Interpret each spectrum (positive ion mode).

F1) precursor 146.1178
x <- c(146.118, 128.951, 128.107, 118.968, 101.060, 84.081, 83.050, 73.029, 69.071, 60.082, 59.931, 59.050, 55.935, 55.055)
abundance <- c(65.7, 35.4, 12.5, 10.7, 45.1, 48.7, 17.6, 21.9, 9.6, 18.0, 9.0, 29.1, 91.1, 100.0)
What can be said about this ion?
The ion is C7H16NO2+. Estimated probability 0.98. Eluted at 128 s. Energy setting: 60.
Assigned peaks: 146.118 = C7H16NO2+ (precursor); 128.107 = C7H14NO+ (loss of H2O); 101.060 = C5H9O2+ (loss of C2H7N); 84.081 = C5H10N+ (loss of C2H6O2); 83.050 = C5H7O+ (loss of C2H9NO); 73.029 = C3H5O2+ (loss of C4H11N); 69.071 = C5H9+ (loss of C2H7NO2); 60.082 = C3H10N+ (loss of C4H6O2); 59.050 = C3H7O+ (loss of C4H9NO); 55.055 = C4H7+ (loss of C3H9NO2)

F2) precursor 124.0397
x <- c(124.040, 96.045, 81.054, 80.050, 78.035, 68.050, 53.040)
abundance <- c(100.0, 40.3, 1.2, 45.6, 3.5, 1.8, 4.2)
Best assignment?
[M+H]+ of nicotinic acid (C6H5NO2); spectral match. OC(=O)c1cccnc1 The isomer Isonicotinic acid (O=C(O)c1ccncc1) fits about as well. Compound class: Organoheterocyclic compounds / Pyridines and derivatives. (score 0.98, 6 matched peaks). Eluted at 130 s. Energy setting: 60.
Assigned peaks: 124.040 = C6H6NO2+ (precursor); 96.045 = C5H6NO+ (loss of CO); 80.050 = C5H6N+ (loss of CO2); 78.035 = C5H4N+ (loss of CH2O2); 68.050 = C4H6N+ (loss of C2O2); 53.040 = C4H5+ (loss of C2HNO2)

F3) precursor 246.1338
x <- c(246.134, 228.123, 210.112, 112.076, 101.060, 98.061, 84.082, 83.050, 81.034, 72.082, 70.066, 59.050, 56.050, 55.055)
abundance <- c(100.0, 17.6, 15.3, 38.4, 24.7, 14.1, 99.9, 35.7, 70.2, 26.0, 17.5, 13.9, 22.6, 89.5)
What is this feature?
The ion is C11H20NO5+. Estimated probability 0.96. Eluted at 137 s. Energy setting: 60.
Assigned peaks: 246.134 = C11H20NO5+ (precursor); 112.076 = C6H10NO+; 101.060 = C5H9O2+; 98.061 = C5H8NO+; 84.082 = C5H10N+; 83.050 = C5H7O+; 81.034 = C5H5O+; 72.082 = C4H10N+; 70.066 = C4H8N+; 59.050 = C3H7O+; 56.050 = C3H6N+; 55.055 = C4H7+

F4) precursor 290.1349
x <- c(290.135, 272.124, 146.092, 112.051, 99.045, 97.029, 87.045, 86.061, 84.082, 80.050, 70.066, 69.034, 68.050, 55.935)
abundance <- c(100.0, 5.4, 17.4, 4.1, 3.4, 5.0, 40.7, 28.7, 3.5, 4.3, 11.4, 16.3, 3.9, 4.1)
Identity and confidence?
The ion is C11H20N3O6+. Estimated probability 0.98. Eluted at 139 s. Energy setting: 60.
Assigned peaks: 290.135 = C11H20N3O6+ (precursor); 146.092 = C5H12N3O2+; 112.051 = C4H6N3O+; 99.045 = C5H7O2+; 97.029 = C5H5O2+; 87.045 = C4H7O2+; 86.061 = C4H8NO+; 84.082 = C5H10N+; 80.050 = C5H6N+; 70.066 = C4H8N+; 69.034 = C4H5O+; 68.050 = C4H6N+

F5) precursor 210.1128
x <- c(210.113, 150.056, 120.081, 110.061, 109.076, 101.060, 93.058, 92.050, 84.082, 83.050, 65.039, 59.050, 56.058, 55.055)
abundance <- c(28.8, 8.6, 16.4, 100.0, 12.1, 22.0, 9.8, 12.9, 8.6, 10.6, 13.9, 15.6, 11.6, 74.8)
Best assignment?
The ion is C11H16NO3+. Estimated probability 0.91. Eluted at 149 s. Energy setting: 60.
Assigned peaks: 210.113 = C11H16NO3+ (precursor); 150.056 = C8H8NO2+ (loss of C3H8O); 120.081 = C8H10N+ (loss of C3H6O3); 110.061 = C6H8NO+; 101.060 = C5H9O2+; 92.050 = C6H6N+; 84.082 = C5H10N+; 83.050 = C5H7O+; 65.039 = C5H5+; 59.050 = C3H7O+; 55.055 = C4H7+

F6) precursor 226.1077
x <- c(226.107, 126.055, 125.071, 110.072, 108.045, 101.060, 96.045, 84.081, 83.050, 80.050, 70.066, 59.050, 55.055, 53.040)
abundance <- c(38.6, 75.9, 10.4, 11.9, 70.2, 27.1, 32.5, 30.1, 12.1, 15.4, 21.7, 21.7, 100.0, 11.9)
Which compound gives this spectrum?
The ion is C11H16NO4+. Estimated probability 0.96. Eluted at 151 s. Energy setting: 60.
Assigned peaks: 226.107 = C11H16NO4+ (precursor); 126.055 = C6H8NO2+; 108.045 = C6H6NO+; 101.060 = C5H9O2+; 96.045 = C5H6NO+; 84.081 = C5H10N+; 83.050 = C5H7O+; 80.050 = C5H6N+; 70.066 = C4H8N+; 59.050 = C3H7O+; 55.055 = C4H7+; 53.040 = C4H5+

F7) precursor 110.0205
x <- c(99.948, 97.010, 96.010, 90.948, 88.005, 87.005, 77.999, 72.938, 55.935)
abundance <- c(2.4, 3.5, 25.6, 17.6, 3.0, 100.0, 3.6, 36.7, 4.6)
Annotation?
No confident match or formula. Eluted at 155 s. Energy setting: 60.

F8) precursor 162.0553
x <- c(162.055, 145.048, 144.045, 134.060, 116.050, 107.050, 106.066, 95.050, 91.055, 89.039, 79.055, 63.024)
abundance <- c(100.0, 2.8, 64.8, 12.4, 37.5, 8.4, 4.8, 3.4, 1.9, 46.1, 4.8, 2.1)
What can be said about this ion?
The ion is C9H8NO2+. Class: Quinolines and derivatives. Possibly formed in the source. Estimated probability 1.00. Eluted at 170 s. Energy setting: 60.
Assigned peaks: 162.055 = C9H8NO2+ (precursor); 144.045 = C9H6NO+ (loss of H2O); 134.060 = C8H8NO+ (loss of CO); 116.050 = C8H6N+ (loss of CH2O2); 107.050 = C7H7O+ (loss of C2HNO); 106.066 = C7H8N+ (loss of C2O2); 95.050 = C6H7O+ (loss of C3HNO); 89.039 = C7H5+ (loss of C2H3NO2); 79.055 = C6H7+ (loss of C3HNO2)

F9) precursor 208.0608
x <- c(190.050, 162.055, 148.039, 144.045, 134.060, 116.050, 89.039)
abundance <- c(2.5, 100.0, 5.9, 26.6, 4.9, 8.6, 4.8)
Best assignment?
Likely formula C10H9NO4 ([M+H]+, ion C10H10NO4+). Class: Indoles and derivatives. Estimated probability 0.99. Eluted at 170 s. Energy setting: 60.
Chance of each structure for C10H9NO4 [M+H]+: 14% 2-(7-hydroxy-2-oxo-1,3-dihydroindol-3-yl)acetic acid, O=C(O)CC1C(=O)Nc2c(O)cccc21; 5% 2-(6-hydroxy-2-oxo-1,3-dihydroindol-3-yl)acetic acid, O=C(O)CC1C(=O)Nc2cc(O)ccc21; 3% 2-(5-hydroxy-2-oxo-1,3-dihydroindol-3-yl)acetic acid, O=C(O)CC1C(=O)Nc2ccc(O)cc21 (in silico); 78% none of these
Assigned peaks: 162.055 = C9H8NO2+ (loss of CH2O2); 148.039 = C8H6NO2+ (loss of C2H4O2); 144.045 = C9H6NO+ (loss of CH2O2 + H2O); 134.060 = C8H8NO+ (loss of C2H2O3); 116.050 = C8H6N+ (loss of C2H4O4); 89.039 = C7H5+

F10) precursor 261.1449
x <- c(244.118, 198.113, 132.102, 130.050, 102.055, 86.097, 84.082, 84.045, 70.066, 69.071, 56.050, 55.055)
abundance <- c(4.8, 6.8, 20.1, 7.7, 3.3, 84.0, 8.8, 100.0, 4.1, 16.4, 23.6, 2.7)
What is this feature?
Formula C11H20N2O5, ion [M+H]+. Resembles gamma-Glutamylleucine (C(=O)(O)C(N)CCC(O)=NC(CC(C)C)C(=O)O) but not peak for peak; possibly an isomer. Compound class: Carboxylic acids and derivatives. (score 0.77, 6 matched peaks). Eluted at 172 s. Energy setting: 60.
Assigned peaks: 244.118 = C11H18NO5+ (loss of NH3); 198.113 = C10H16NO3+ (loss of CH5NO2); 132.102 = C6H14NO2+; 130.050 = C5H8NO3+; 102.055 = C4H8NO2+; 86.097 = C5H12N+; 84.045 = C4H6NO+; 56.050 = C3H6N+

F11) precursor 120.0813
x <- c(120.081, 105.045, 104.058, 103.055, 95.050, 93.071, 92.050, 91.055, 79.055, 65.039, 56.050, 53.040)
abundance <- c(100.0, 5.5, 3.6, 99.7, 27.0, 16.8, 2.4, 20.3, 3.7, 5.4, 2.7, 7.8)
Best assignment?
The ion is C8H10N+. Possibly formed in the source. Estimated probability 1.00. Eluted at 174 s. Energy setting: 60.
Assigned peaks: 120.081 = C8H10N+ (precursor); 103.055 = C8H7+ (loss of NH3); 93.071 = C7H9+ (loss of HCN); 91.055 = C7H7+ (loss of CH3N); 65.039 = C5H5+ (loss of C3H5N); 53.040 = C4H5+ (loss of C4H5N)

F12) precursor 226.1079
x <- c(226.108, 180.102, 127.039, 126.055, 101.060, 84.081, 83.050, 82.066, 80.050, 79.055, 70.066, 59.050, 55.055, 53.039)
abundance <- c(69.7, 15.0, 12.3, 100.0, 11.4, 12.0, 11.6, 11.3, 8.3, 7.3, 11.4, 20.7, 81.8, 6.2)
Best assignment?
The ion is C11H16NO4+. Estimated probability 0.99. Eluted at 174 s. Energy setting: 60.
Assigned peaks: 226.108 = C11H16NO4+ (precursor); 127.039 = C6H7O3+ (loss of C5H9NO); 126.055 = C6H8NO2+; 101.060 = C5H9O2+; 84.081 = C5H10N+; 83.050 = C5H7O+; 82.066 = C5H8N+; 80.050 = C5H6N+; 79.055 = C6H7+; 70.066 = C4H8N+; 59.050 = C3H7O+; 55.055 = C4H7+; 53.039 = C4H5+

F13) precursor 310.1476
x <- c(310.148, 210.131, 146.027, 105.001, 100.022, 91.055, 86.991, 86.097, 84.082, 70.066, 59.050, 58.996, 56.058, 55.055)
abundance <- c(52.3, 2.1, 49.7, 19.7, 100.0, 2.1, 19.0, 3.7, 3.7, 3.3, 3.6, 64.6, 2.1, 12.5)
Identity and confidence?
Unassigned. Eluted at 177 s. Energy setting: 60.

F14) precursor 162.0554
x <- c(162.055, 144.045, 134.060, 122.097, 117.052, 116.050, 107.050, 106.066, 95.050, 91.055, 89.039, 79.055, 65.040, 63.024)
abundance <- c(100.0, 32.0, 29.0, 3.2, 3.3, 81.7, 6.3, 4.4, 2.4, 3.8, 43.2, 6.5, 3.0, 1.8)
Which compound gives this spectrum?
The ion is C9H8NO2+. Class: Quinolines and derivatives. Possibly formed in the source. Estimated probability 1.00. Eluted at 183 s. Energy setting: 60.
Assigned peaks: 162.055 = C9H8NO2+ (precursor); 144.045 = C9H6NO+ (loss of H2O); 134.060 = C8H8NO+ (loss of CO); 116.050 = C8H6N+ (loss of CH2O2); 107.050 = C7H7O+ (loss of C2HNO); 106.066 = C7H8N+ (loss of C2O2); 91.055 = C7H7+ (loss of C2HNO2); 89.039 = C7H5+ (loss of C2H3NO2); 79.055 = C6H7+ (loss of C3HNO2)

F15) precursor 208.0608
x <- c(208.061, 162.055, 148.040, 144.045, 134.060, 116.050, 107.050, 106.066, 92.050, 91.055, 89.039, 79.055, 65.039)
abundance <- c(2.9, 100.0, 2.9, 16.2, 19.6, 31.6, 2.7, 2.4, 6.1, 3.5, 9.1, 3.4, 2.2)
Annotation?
Likely formula C10H9NO4 ([M+H]+, ion C10H10NO4+). Class: Indoles and derivatives. Estimated probability 0.99. Eluted at 193 s. Energy setting: 60.
Chance of each structure for C10H9NO4 [M+H]+: 14% 2-(7-hydroxy-2-oxo-1,3-dihydroindol-3-yl)acetic acid, O=C(O)CC1C(=O)Nc2c(O)cccc21; 5% 2-(6-hydroxy-2-oxo-1,3-dihydroindol-3-yl)acetic acid, O=C(O)CC1C(=O)Nc2cc(O)ccc21; 3% 2-(5-hydroxy-2-oxo-1,3-dihydroindol-3-yl)acetic acid, O=C(O)CC1C(=O)Nc2ccc(O)cc21 (in silico); 78% none of these
Assigned peaks: 208.061 = C10H10NO4+ (precursor); 162.055 = C9H8NO2+ (loss of CH2O2); 144.045 = C9H6NO+ (loss of CH2O2 + H2O); 134.060 = C8H8NO+ (loss of C2H2O3); 116.050 = C8H6N+ (loss of C2H4O4); 92.050 = C6H6N+; 89.039 = C7H5+

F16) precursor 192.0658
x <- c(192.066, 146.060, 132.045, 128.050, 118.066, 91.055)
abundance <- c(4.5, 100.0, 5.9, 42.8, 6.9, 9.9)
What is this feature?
Putatively (2-oxo-2,3-dihydro-1H-indol-3-yl)acetic acid (C10H9NO3, [M+H]+): N1C(=O)C(CC(=O)O)c2ccccc21 Could also be 2-oxo-1,2,3,4-tetrahydroquinoline-4-carboxylic acid (O=C1CC(C(=O)O)c2ccccc2N1). Compound class: Indoles and derivatives. Eluted at 208 s. Energy setting: 60.
Assigned peaks: 192.066 = C10H10NO3+ (precursor); 146.060 = C9H8NO+ (loss of CH2O2); 132.045 = C8H6NO+ (loss of C2H4O2); 128.050 = C9H6N+ (loss of CH2O2 + H2O); 118.066 = C8H8N+ (loss of C2H2O3); 91.055 = C7H7+

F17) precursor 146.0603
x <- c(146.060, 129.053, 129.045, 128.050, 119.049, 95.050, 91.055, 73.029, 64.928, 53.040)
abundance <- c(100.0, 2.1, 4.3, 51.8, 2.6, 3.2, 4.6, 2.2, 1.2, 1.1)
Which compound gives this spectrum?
The ion is C9H8NO+. Class: Isoquinolines and derivatives. Possibly formed in the source. Estimated probability 1.00. Eluted at 210 s. Energy setting: 60.
Assigned peaks: 146.060 = C9H8NO+ (precursor); 128.050 = C9H6N+ (loss of H2O); 119.049 = C8H7O+ (loss of HCN); 91.055 = C7H7+ (loss of C2HNO)

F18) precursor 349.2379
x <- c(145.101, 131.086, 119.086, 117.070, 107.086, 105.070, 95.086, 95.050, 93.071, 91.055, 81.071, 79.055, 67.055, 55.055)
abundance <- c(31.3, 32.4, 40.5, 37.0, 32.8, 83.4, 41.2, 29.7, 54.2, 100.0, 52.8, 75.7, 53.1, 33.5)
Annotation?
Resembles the [M+H]+ spectrum of Corticosterone (CC12CCC(=O)C=C1CCC1C2C(O)CC2(C)C(C(=O)CO)CCC12, m/z 347.2217); the precursor differs by +H2. Likely C21H32O4, observed as [M+H]+. Suggests two more hydrogens (a reduced form). The formula is firmer than the structure. Eluted at 221 s. Energy setting: 60.
Assigned peaks: 145.101 = C11H13+; 131.086 = C10H11+; 119.086 = C9H11+; 117.070 = C9H9+; 107.086 = C8H11+; 105.070 = C8H9+; 95.086 = C7H11+; 95.050 = C6H7O+; 93.071 = C7H9+; 91.055 = C7H7+; 81.071 = C6H9+; 79.055 = C6H7+; 67.055 = C5H7+; 55.055 = C4H7+

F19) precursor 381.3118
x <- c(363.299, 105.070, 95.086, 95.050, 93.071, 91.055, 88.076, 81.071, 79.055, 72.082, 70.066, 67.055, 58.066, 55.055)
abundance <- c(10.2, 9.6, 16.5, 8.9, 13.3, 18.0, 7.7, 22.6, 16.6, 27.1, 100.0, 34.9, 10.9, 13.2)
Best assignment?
Likely formula C22H40N2O3 ([M+H]+, ion C22H41N2O3+). Estimated probability 0.71. Eluted at 227 s. Energy setting: 60.
Assigned peaks: 105.070 = C8H9+; 95.086 = C7H11+; 95.050 = C6H7O+; 93.071 = C7H9+; 91.055 = C7H7+; 88.076 = C4H10NO+; 81.071 = C6H9+; 79.055 = C6H7+; 72.082 = C4H10N+; 70.066 = C4H8N+; 67.055 = C5H7+; 58.066 = C3H8N+; 55.055 = C4H7+

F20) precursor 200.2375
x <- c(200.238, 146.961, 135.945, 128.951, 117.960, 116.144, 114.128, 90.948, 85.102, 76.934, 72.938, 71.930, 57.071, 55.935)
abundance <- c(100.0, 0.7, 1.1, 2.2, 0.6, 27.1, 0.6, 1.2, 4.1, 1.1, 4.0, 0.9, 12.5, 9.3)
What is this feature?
The ion is C13H30N+. Class: Organonitrogen compounds. Estimated probability 1.00. Eluted at 229 s. Energy setting: 60.
Assigned peaks: 200.238 = C13H30N+ (precursor); 116.144 = C7H18N+ (loss of C6H12); 85.102 = C6H13+; 57.071 = C4H9+

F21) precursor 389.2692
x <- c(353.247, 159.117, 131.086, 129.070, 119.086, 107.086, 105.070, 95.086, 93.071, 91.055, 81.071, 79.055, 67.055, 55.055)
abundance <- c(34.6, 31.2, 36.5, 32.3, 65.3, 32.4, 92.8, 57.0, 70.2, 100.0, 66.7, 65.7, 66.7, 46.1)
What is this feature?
The ion is C24H37O4+. Estimated probability 0.99. Eluted at 232 s. Energy setting: 60.
Assigned peaks: 159.117 = C12H15+; 131.086 = C10H11+; 129.070 = C10H9+; 119.086 = C9H11+; 107.086 = C8H11+; 105.070 = C8H9+; 95.086 = C7H11+; 93.071 = C7H9+; 91.055 = C7H7+; 81.071 = C6H9+; 79.055 = C6H7+; 67.055 = C5H7+; 55.055 = C4H7+

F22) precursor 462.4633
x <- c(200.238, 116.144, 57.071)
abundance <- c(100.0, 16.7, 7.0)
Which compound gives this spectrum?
No confident match or formula. Eluted at 236 s. Energy setting: 60.

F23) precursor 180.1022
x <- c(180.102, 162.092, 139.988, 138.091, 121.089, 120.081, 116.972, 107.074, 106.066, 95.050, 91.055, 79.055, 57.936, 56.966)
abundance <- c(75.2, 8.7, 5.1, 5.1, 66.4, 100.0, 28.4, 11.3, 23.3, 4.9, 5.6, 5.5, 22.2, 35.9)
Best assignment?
The ion is C10H14NO2+. Estimated probability 0.98. Eluted at 236 s. Energy setting: 60.
Assigned peaks: 180.102 = C10H14NO2+ (precursor); 162.092 = C10H12NO+ (loss of H2O); 138.091 = C8H12NO+ (loss of C2H2O); 121.089 = C8H11N+•; 120.081 = C8H10N+ (loss of C2H4O2); 107.074 = C7H9N+•; 106.066 = C7H8N+ (loss of C3H6O2); 95.050 = C6H7O+ (loss of C4H7NO); 91.055 = C7H7+ (loss of C3H7NO2); 79.055 = C6H7+

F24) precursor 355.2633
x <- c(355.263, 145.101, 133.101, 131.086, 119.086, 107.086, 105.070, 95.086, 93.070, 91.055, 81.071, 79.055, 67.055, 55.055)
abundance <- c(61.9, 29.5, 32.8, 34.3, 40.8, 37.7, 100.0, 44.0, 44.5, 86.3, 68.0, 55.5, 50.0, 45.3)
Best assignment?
The ion is C24H35O2+. Class: Steroids and steroid derivatives. Estimated probability 0.99. Eluted at 244 s. Energy setting: 60.
Assigned peaks: 355.263 = C24H35O2+ (precursor); 145.101 = C11H13+; 133.101 = C10H13+; 131.086 = C10H11+; 119.086 = C9H11+; 107.086 = C8H11+; 105.070 = C8H9+; 95.086 = C7H11+; 93.070 = C7H9+; 91.055 = C7H7+; 81.071 = C6H9+; 79.055 = C6H7+; 67.055 = C5H7+; 55.055 = C4H7+

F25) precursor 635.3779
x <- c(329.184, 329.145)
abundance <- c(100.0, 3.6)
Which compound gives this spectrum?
Unknown. Eluted at 245 s. Energy setting: 60.

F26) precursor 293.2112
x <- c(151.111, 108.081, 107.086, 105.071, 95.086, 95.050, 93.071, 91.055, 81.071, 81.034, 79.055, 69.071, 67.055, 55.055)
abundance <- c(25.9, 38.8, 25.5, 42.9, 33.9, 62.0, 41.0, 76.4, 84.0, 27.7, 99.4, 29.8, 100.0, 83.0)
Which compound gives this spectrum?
The ion is C18H29O3+. Estimated probability 1.00. Eluted at 247 s. Energy setting: 60.
Assigned peaks: 107.086 = C8H11+; 105.071 = C8H9+; 95.086 = C7H11+; 95.050 = C6H7O+; 93.071 = C7H9+; 91.055 = C7H7+; 81.071 = C6H9+; 81.034 = C5H5O+; 79.055 = C6H7+; 69.071 = C5H9+; 67.055 = C5H7+; 55.055 = C4H7+

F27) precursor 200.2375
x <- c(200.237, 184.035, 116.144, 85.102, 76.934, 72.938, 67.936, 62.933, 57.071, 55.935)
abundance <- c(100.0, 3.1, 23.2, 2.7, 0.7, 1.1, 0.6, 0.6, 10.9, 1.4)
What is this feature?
The ion is C13H30N+. Class: Organonitrogen compounds. Estimated probability 1.00. Eluted at 253 s. Energy setting: 60.
Assigned peaks: 200.237 = C13H30N+ (precursor); 116.144 = C7H18N+ (loss of C6H12); 85.102 = C6H13+; 57.071 = C4H9+

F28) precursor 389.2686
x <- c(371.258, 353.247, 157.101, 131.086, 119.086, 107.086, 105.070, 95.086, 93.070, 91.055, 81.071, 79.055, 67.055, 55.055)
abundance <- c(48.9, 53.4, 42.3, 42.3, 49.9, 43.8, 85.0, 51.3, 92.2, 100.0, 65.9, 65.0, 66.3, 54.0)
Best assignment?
The ion is C24H37O4+. Estimated probability 0.99. Eluted at 260 s. Energy setting: 60.
Assigned peaks: 157.101 = C12H13+; 131.086 = C10H11+; 119.086 = C9H11+; 107.086 = C8H11+; 105.070 = C8H9+; 95.086 = C7H11+; 93.070 = C7H9+; 91.055 = C7H7+; 81.071 = C6H9+; 79.055 = C6H7+; 67.055 = C5H7+; 55.055 = C4H7+

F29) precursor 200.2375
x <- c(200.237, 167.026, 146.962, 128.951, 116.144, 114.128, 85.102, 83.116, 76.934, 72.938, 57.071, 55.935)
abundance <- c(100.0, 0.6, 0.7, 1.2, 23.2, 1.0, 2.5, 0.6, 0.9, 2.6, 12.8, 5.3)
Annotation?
The ion is C13H30N+. Class: Organonitrogen compounds. Estimated probability 1.00. Eluted at 264 s. Energy setting: 60.
Assigned peaks: 200.237 = C13H30N+ (precursor); 116.144 = C7H18N+ (loss of C6H12); 114.128 = C7H16N+ (loss of C6H14); 85.102 = C6H13+; 57.071 = C4H9+

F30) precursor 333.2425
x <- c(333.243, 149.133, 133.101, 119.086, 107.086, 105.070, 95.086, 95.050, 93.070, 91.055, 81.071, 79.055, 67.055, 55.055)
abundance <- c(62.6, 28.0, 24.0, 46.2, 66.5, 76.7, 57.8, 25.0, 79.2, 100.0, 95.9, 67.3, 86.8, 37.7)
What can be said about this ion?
The ion is C21H33O3+. Estimated probability 1.00. Eluted at 264 s. Energy setting: 60.
Assigned peaks: 333.243 = C21H33O3+ (precursor); 149.133 = C11H17+; 133.101 = C10H13+; 119.086 = C9H11+; 107.086 = C8H11+; 105.070 = C8H9+; 95.086 = C7H11+; 95.050 = C6H7O+; 93.070 = C7H9+; 91.055 = C7H7+; 81.071 = C6H9+; 79.055 = C6H7+; 67.055 = C5H7+; 55.055 = C4H7+

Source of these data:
Organism or sample type: Rattus norvegicus
Mass spectrometer: Thermo Q Exactive Orbitrap
Preparation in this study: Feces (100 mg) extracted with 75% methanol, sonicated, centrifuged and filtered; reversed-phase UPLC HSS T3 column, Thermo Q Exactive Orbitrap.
Sample metadata: health: healthy control; treatment: normal saline (control); material: feces; chromatography: Reversed phase; ACQUITY UPLC HSS T3 (100 x 2.1mm, 1.8um); sample source: normal saline
Project: Bashaga Mongolian medicine anti-liver based on ' intestinal flora-tryptophan metabolism-liver axis ' Study on the mechanism of fiber action
